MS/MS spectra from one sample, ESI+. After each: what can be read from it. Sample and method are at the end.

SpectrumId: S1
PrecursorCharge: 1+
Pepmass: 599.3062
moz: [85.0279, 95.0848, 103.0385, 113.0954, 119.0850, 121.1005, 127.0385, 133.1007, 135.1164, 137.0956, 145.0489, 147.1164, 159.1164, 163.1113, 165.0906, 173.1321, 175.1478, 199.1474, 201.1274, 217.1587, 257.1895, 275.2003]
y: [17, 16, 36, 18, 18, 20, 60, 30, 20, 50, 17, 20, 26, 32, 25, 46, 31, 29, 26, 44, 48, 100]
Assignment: Composition C30H47O12+; not identified further. (p = 0.99). RT = 10.8 min.
Peak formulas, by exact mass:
m/z 85.0279 C4H5O2+
m/z 95.0848 C7H11+
m/z 103.0385 C4H7O3+
m/z 113.0954 C7H13O+
m/z 119.0850 C9H11+
m/z 121.1005 C9H13+
m/z 127.0385 C6H7O3+
m/z 133.1007 C10H13+
m/z 135.1164 C10H15+
m/z 137.0956 C9H13O+
m/z 145.0489 C6H9O4+
m/z 147.1164 C11H15+
m/z 159.1164 C12H15+
m/z 163.1113 C11H15O+
m/z 165.0906 C10H13O2+
m/z 173.1321 C13H17+
m/z 175.1478 C13H19+
m/z 199.1474 C15H19+
m/z 201.1274 C14H17O+
m/z 217.1587 C15H21O+
m/z 257.1895 C18H25O+
m/z 275.2003 C18H27O2+

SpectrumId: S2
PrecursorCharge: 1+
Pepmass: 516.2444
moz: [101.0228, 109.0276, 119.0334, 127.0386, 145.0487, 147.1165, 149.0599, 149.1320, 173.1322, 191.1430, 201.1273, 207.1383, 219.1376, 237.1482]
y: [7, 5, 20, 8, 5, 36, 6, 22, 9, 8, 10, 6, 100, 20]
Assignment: C24H38NO11+; most likely C24H34O11 as [M+NH4]+. No structure assigned. (p = 0.90). RT = 12.6 min.
Peak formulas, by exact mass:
m/z 101.0228 C4H5O3+
m/z 109.0276 C6H5O2+
m/z 119.0334 C4H7O4+
m/z 127.0386 C6H7O3+
m/z 145.0487 C6H9O4+
m/z 147.1165 C11H15+
m/z 149.0599 C9H9O2+
m/z 149.1320 C11H17+
m/z 173.1322 C13H17+
m/z 191.1430 C13H19O+
m/z 201.1273 C14H17O+
m/z 219.1376 C14H19O2+
m/z 237.1482 C14H21O3+

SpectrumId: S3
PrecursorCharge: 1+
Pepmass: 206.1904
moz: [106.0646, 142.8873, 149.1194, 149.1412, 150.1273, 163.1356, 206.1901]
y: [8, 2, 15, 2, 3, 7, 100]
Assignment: C14H24N+; most likely C14H23N as [M+H]+. No structure assigned. (p = 0.97). RT = 11.7 min.
Peak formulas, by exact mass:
m/z 106.0646 C7H8N+
m/z 149.1194 C10H15N+•
m/z 150.1273 C10H16N+
m/z 163.1356 C11H17N+•
m/z 206.1901 C14H24N+ (precursor)

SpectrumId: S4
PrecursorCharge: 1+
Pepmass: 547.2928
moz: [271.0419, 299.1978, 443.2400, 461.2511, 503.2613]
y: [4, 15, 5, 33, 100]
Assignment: Unassigned. RT = 12.0 min

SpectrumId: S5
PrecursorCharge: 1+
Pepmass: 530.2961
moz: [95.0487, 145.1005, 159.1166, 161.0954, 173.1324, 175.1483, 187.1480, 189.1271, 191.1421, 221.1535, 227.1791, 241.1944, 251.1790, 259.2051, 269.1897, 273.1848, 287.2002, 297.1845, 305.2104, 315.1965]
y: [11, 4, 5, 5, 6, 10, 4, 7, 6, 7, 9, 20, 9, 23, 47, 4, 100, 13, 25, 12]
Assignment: C26H44NO10+; most likely C26H40O10 as [M+NH4]+. No structure assigned. (p = 0.95). RT = 10.7 min.
Peak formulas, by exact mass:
m/z 95.0487 C6H7O+
m/z 145.1005 C11H13+
m/z 159.1166 C12H15+
m/z 161.0954 C11H13O+
m/z 173.1324 C13H17+
m/z 175.1483 C13H19+
m/z 187.1480 C14H19+
m/z 189.1271 C13H17O+
m/z 191.1421 C13H19O+
m/z 221.1535 C14H21O2+
m/z 227.1791 C17H23+
m/z 241.1944 C18H25+
m/z 251.1790 C19H23+
m/z 259.2051 C18H27O+
m/z 269.1897 C19H25O+
m/z 273.1848 C18H25O2+
m/z 287.2002 C19H27O2+
m/z 305.2104 C19H29O3+

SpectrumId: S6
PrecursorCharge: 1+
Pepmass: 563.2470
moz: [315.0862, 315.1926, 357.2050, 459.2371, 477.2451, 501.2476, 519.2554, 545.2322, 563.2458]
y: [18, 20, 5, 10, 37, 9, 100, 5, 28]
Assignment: C27H40NaO11+; most likely C27H40O11 as [M+Na]+. No structure assigned. (p = 0.92). RT = 10.8 min.
Peak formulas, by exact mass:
m/z 315.1926 C18H28NaO3+
m/z 357.2050 C22H29O4+
m/z 459.2371 C26H35O7+
m/z 477.2451 C24H38NaO8+
m/z 519.2554 C26H40NaO9+
m/z 545.2322 C27H38NaO10+
m/z 563.2458 C27H40NaO11+ (precursor)

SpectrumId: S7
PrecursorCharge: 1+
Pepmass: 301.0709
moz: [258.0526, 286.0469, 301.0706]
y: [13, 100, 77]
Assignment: Composition C16H13O6+; not identified further. Class: Flavonoids. (p = 1.00). RT = 12.0 min.
Peak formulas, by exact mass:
m/z 286.0469 C15H10O6+•
m/z 301.0706 C16H13O6+ (precursor)

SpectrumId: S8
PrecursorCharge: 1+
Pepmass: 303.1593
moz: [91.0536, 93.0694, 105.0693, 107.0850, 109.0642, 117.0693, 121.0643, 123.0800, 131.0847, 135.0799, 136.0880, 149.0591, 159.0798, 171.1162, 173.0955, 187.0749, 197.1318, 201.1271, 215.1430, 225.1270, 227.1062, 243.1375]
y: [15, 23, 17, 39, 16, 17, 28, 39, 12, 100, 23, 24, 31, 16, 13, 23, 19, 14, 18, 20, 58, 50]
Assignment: C18H23O4+; most likely C18H22O4 as [M+H]+. No structure assigned. (p = 0.84). RT = 12.8 min.
Peak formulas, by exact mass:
m/z 91.0536 C7H7+
m/z 93.0694 C7H9+
m/z 105.0693 C8H9+
m/z 107.0850 C8H11+
m/z 109.0642 C7H9O+
m/z 117.0693 C9H9+
m/z 121.0643 C8H9O+
m/z 123.0800 C8H11O+
m/z 131.0847 C10H11+
m/z 135.0799 C9H11O+
m/z 136.0880 C9H12O+•
m/z 149.0591 C9H9O2+
m/z 159.0798 C11H11O+
m/z 171.1162 C13H15+
m/z 173.0955 C12H13O+
m/z 187.0749 C12H11O2+
m/z 197.1318 C15H17+
m/z 201.1271 C14H17O+
m/z 215.1430 C15H19O+
m/z 225.1270 C16H17O+
m/z 227.1062 C15H15O2+
m/z 243.1375 C16H19O2+

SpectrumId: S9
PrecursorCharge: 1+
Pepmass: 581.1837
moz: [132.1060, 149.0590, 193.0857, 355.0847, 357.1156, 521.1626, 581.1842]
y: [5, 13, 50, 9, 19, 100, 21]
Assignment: C25H34NaO14+; most likely C25H34O14 as [M+Na]+. No structure assigned. (p = 0.96). RT = 11.3 min.
Peak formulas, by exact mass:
m/z 149.0590 C9H9O2+
m/z 193.0857 C11H13O3+
m/z 581.1842 C25H34NaO14+ (precursor)

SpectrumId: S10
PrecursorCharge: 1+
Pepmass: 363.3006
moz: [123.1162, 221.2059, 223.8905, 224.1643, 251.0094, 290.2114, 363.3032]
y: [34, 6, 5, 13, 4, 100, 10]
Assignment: C22H39N2O2+; most likely C22H38N2O2 as [M+H]+. No structure assigned. (p = 0.97). RT = 12.9 min.
Peak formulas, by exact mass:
m/z 123.1162 C9H15+
m/z 224.1643 C13H22NO2+
m/z 290.2114 C18H28NO2+
m/z 363.3032 C22H39N2O2+ (precursor)

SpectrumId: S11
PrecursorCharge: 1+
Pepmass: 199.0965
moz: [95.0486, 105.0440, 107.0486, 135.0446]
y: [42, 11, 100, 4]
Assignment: C10H15O4+; most likely C10H14O4 as [M+H]+. No structure assigned. (p = 0.98). RT = 12.9 min.
Peak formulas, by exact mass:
m/z 95.0486 C6H7O+
m/z 107.0486 C7H7O+

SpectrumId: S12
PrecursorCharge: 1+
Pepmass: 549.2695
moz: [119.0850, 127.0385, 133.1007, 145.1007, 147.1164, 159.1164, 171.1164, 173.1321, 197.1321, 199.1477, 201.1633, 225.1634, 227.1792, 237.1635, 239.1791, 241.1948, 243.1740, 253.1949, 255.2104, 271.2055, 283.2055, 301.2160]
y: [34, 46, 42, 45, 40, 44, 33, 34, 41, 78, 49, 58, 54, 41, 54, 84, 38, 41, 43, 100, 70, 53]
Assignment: Composition C29H41O10+; not identified further. (p = 0.97). RT = 11.4 min.
Peak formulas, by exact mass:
m/z 119.0850 C9H11+
m/z 127.0385 C6H7O3+
m/z 133.1007 C10H13+
m/z 145.1007 C11H13+
m/z 147.1164 C11H15+
m/z 159.1164 C12H15+
m/z 171.1164 C13H15+
m/z 173.1321 C13H17+
m/z 197.1321 C15H17+
m/z 199.1477 C15H19+
m/z 201.1633 C15H21+
m/z 225.1634 C17H21+
m/z 227.1792 C17H23+
m/z 237.1635 C18H21+
m/z 239.1791 C18H23+
m/z 241.1948 C18H25+
m/z 243.1740 C17H23O+
m/z 253.1949 C19H25+
m/z 255.2104 C19H27+
m/z 271.2055 C19H27O+
m/z 283.2055 C20H27O+
m/z 301.2160 C20H29O2+

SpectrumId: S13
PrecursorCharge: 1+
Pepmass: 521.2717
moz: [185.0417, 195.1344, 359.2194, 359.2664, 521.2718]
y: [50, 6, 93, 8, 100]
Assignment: Composition C26H42NaO9+; not identified further. (p = 0.96). RT = 11.0 min.
Peak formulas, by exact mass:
m/z 185.0417 C6H10NaO5+
m/z 195.1344 C10H20NaO2+
m/z 359.2194 C22H31O4+
m/z 521.2718 C26H42NaO9+ (precursor)

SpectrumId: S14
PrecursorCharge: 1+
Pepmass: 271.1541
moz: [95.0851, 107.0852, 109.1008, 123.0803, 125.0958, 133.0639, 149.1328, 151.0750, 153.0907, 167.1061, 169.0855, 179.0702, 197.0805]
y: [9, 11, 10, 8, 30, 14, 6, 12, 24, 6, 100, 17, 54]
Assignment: C14H23O5+; most likely C14H22O5 as [M+H]+. No structure assigned. (p = 0.95). RT = 12.7 min.
Peak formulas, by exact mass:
m/z 95.0851 C7H11+
m/z 107.0852 C8H11+
m/z 109.1008 C8H13+
m/z 123.0803 C8H11O+
m/z 125.0958 C8H13O+
m/z 133.0639 C9H9O+
m/z 149.1328 C11H17+
m/z 151.0750 C9H11O2+
m/z 153.0907 C9H13O2+
m/z 167.1061 C10H15O2+
m/z 169.0855 C9H13O3+
m/z 197.0805 C10H13O4+

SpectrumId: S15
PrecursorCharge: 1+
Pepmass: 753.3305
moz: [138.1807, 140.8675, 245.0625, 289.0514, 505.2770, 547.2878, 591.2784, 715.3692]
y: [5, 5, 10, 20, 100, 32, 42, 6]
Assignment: C35H54NaO16+; most likely C35H54O16 as [M+Na]+. No structure assigned. (p = 0.93). RT = 11.4 min.
Peak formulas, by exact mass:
m/z 245.0625 C8H14NaO7+
m/z 289.0514 C9H14NaO9+
m/z 505.2770 C28H41O8+
m/z 547.2878 C30H43O9+
m/z 591.2784 C31H43O11+

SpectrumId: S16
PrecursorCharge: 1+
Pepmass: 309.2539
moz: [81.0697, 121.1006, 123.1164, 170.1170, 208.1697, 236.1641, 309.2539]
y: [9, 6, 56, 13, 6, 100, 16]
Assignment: C18H33N2O2+; most likely C18H32N2O2 as [M+H]+. No structure assigned. (p = 0.97). RT = 10.8 min.
Peak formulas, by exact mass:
m/z 81.0697 C6H9+
m/z 121.1006 C9H13+
m/z 123.1164 C9H15+
m/z 170.1170 C9H16NO2+
m/z 208.1697 C13H22NO+
m/z 236.1641 C14H22NO2+
m/z 309.2539 C18H33N2O2+ (precursor)

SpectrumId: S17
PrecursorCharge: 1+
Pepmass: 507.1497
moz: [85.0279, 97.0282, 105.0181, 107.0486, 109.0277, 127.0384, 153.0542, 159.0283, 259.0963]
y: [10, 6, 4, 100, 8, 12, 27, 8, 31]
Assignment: Composition C24H27O12+; not identified further. (p = 1.00). RT = 10.6 min.
Peak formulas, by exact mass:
m/z 85.0279 C4H5O2+
m/z 97.0282 C5H5O2+
m/z 105.0181 C3H5O4+
m/z 107.0486 C7H7O+
m/z 109.0277 C6H5O2+
m/z 127.0384 C6H7O3+
m/z 153.0542 C8H9O3+
m/z 159.0283 C6H7O5+
m/z 259.0963 C15H15O4+

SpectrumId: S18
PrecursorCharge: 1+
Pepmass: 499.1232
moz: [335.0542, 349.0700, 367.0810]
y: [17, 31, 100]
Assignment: Composition C25H23O11+; not identified further. (p = 0.97). RT = 11.1 min.
Peak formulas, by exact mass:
m/z 335.0542 C19H11O6+
m/z 349.0700 C20H13O6+
m/z 367.0810 C20H15O7+

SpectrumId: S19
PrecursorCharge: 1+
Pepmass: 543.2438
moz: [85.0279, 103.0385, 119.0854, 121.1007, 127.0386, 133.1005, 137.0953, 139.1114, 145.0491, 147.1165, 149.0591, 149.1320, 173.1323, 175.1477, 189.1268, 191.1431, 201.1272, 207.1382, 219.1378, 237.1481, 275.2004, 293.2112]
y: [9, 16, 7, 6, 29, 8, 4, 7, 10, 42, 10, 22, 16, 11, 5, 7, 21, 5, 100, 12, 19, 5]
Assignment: Composition C26H39O12+; not identified further. (p = 0.97). RT = 11.6 min.
Peak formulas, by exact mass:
m/z 85.0279 C4H5O2+
m/z 103.0385 C4H7O3+
m/z 119.0854 C9H11+
m/z 121.1007 C9H13+
m/z 127.0386 C6H7O3+
m/z 133.1005 C10H13+
m/z 137.0953 C9H13O+
m/z 139.1114 C9H15O+
m/z 145.0491 C6H9O4+
m/z 147.1165 C11H15+
m/z 149.0591 C9H9O2+
m/z 149.1320 C11H17+
m/z 173.1323 C13H17+
m/z 175.1477 C13H19+
m/z 189.1268 C13H17O+
m/z 191.1431 C13H19O+
m/z 201.1272 C14H17O+
m/z 207.1382 C13H19O2+
m/z 219.1378 C14H19O2+
m/z 237.1481 C14H21O3+
m/z 275.2004 C18H27O2+

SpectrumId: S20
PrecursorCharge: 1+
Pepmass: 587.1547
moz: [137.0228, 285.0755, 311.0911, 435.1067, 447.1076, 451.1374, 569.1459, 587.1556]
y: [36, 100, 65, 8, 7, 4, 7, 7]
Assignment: Best ion formula, uncertain: C32H27O11+. (p = 0.83). RT = 12.1 min.
Peak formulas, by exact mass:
m/z 137.0228 C7H5O3+
m/z 285.0755 C16H13O5+
m/z 311.0911 C18H15O5+
m/z 435.1067 C24H19O8+
m/z 451.1374 C25H23O8+
m/z 587.1556 C32H27O11+ (precursor)

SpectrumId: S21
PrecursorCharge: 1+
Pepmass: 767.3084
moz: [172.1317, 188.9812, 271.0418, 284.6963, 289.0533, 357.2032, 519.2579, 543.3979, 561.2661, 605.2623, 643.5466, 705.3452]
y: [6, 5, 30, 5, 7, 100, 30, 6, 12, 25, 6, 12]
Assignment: C35H52NaO17+; most likely C35H52O17 as [M+Na]+. No structure assigned. Class: Prenol lipids. (p = 0.91). RT = 11.4 min.
Peak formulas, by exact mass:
m/z 271.0418 C9H12NaO8+
m/z 357.2032 C20H30NaO4+
m/z 519.2579 C28H39O9+

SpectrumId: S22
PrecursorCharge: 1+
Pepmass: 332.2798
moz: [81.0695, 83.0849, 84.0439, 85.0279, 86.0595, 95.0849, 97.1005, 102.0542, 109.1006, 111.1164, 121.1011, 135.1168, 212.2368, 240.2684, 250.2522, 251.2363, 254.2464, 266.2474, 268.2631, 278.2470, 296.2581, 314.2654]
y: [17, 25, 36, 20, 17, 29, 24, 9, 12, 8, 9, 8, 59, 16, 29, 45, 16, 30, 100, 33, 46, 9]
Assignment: C18H38NO4+; most likely C18H37NO4 as [M+H]+. No structure assigned. (p = 0.84). RT = 12.8 min.
Peak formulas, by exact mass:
m/z 81.0695 C6H9+
m/z 83.0849 C6H11+
m/z 84.0439 C4H6NO+
m/z 85.0279 C4H5O2+
m/z 86.0595 C4H8NO+
m/z 95.0849 C7H11+
m/z 97.1005 C7H13+
m/z 102.0542 C4H8NO2+
m/z 109.1006 C8H13+
m/z 111.1164 C8H15+
m/z 121.1011 C9H13+
m/z 135.1168 C10H15+
m/z 212.2368 C14H30N+
m/z 240.2684 C16H34N+
m/z 250.2522 C17H32N+
m/z 251.2363 C17H31O+
m/z 254.2464 C16H32NO+
m/z 266.2474 C17H32NO+
m/z 268.2631 C17H34NO+
m/z 278.2470 C18H32NO+
m/z 296.2581 C18H34NO2+

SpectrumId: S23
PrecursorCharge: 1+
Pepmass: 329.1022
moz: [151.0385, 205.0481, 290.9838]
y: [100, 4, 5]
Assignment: Composition C18H17O6+; not identified further. (p = 0.91). RT = 12.2 min.
Peak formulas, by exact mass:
m/z 151.0385 C8H7O3+
m/z 205.0481 C11H9O4+

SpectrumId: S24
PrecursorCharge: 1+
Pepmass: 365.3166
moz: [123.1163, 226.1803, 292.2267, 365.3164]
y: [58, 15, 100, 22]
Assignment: C22H41N2O2+; most likely C22H40N2O2 as [M+H]+. No structure assigned. (p = 0.98). RT = 12.8 min.
Ranked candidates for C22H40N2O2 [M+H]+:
CCC(C)(CC)C1C(=O)N(C2CC(C)(C)NC(C)(C)C2)C(=O)C1C(C)C 6%
CCCCCCCCCC1CC(=O)N(C2CC(C)(C)NC(C)(C)C2)C1=O (in silico) 4%
none of these 90%
Peak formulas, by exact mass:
m/z 123.1163 C9H15+
m/z 226.1803 C13H24NO2+
m/z 292.2267 C18H30NO2+
m/z 365.3164 C22H41N2O2+ (precursor)

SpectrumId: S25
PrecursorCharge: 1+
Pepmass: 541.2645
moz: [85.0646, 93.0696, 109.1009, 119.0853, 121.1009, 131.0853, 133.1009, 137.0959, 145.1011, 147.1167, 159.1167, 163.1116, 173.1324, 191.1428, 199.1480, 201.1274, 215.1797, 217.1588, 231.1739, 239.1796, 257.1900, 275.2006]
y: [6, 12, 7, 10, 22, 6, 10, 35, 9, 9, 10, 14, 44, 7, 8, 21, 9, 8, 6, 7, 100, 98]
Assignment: Composition C27H41O11+; not identified further. (p = 0.97). RT = 10.7 min.
Peak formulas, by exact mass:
m/z 85.0646 C5H9O+
m/z 93.0696 C7H9+
m/z 109.1009 C8H13+
m/z 119.0853 C9H11+
m/z 121.1009 C9H13+
m/z 131.0853 C10H11+
m/z 133.1009 C10H13+
m/z 137.0959 C9H13O+
m/z 145.1011 C11H13+
m/z 147.1167 C11H15+
m/z 159.1167 C12H15+
m/z 163.1116 C11H15O+
m/z 173.1324 C13H17+
m/z 191.1428 C13H19O+
m/z 199.1480 C15H19+
m/z 201.1274 C14H17O+
m/z 217.1588 C15H21O+
m/z 231.1739 C16H23O+
m/z 257.1900 C18H25O+

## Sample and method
Species: Sorghum bicolor
Mass spectrometer: Orbitrap Fusion
Strain: accession PI29
Material: root
Method: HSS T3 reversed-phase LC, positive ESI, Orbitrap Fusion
Data set: Sorghum Root Metabolomics
MassIVE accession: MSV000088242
